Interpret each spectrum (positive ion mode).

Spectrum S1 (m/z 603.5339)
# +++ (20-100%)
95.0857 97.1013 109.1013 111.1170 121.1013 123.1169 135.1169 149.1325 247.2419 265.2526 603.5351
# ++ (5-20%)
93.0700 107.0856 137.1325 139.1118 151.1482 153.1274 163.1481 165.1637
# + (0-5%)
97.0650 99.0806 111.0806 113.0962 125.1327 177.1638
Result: C39H71O4+; most likely C39H72O5 as [M+H-H2O]+. No structure assigned. Likely class: Glycerolipids. Estimated probability 0.96. Retention time: 4038 s.
Annotated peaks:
603.5351 precursor
265.2526 C18H33O+
247.2419 C18H31+
177.1638 C13H21+
165.1637 C12H21+
163.1481 C12H19+
153.1274 C10H17O+
151.1482 C11H19+
149.1325 C11H17+
139.1118 C9H15O+
137.1325 C10H17+
135.1169 C10H15+
125.1327 C9H17+
123.1169 C9H15+
121.1013 C9H13+
113.0962 C7H13O+
111.1170 C8H15+
111.0806 C7H11O+
109.1013 C8H13+
107.0856 C8H11+
99.0806 C6H11O+
97.1013 C7H13+
97.0650 C6H9O+
95.0857 C7H11+
93.0700 C7H9+

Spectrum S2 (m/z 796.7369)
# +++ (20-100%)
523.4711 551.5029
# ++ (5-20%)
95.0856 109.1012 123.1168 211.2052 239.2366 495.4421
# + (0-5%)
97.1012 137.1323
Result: [M+NH4]+ of TG 46:0, C49H94O6 (rule-based lipid annotation). Retention time: 4250 s.
Annotated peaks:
551.5029 C35H67O4+
523.4711 C33H63O4+
495.4421 C31H59O4+
239.2366 C16H31O+
211.2052 C14H27O+
137.1323 C10H17+
123.1168 C9H15+
109.1012 C8H13+
97.1012 C7H13+
95.0856 C7H11+

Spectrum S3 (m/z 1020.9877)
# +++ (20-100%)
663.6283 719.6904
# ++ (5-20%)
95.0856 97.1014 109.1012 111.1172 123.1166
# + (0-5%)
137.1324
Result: triacylglycerol; TG 62:0; C65H126O6; [M+NH4]+. Retention time: 4540 s.
Annotated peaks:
719.6904 C47H91O4+
663.6283 C43H83O4+
137.1324 C10H17+
123.1166 C9H15+
111.1172 C8H15+
109.1012 C8H13+
97.1014 C7H13+
95.0856 C7H11+

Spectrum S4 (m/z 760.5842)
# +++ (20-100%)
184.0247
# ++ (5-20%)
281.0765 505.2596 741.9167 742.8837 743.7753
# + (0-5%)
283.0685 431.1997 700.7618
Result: Ion formula C42H83NO8P+; adduct and structure open. Likely class: Glycerophospholipids. Estimated probability 0.92. Retention time: 4913 s.
Annotated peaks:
281.0765 C10H18O7P+
184.0247 C7H6NO5+

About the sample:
Species: Homo sapiens
Acquired on: LTQ Orbitrap Velos
Preparation in this study: MPLEx chloroform/methanol extraction; lipid (organic) phase analysed by LC-MS/MS on LTQ Orbitrap Velos, positive mode, HSS T3 column.
Material: primary human airway epithelial cells
Time: 36 h
Treatment: mock infection
Method: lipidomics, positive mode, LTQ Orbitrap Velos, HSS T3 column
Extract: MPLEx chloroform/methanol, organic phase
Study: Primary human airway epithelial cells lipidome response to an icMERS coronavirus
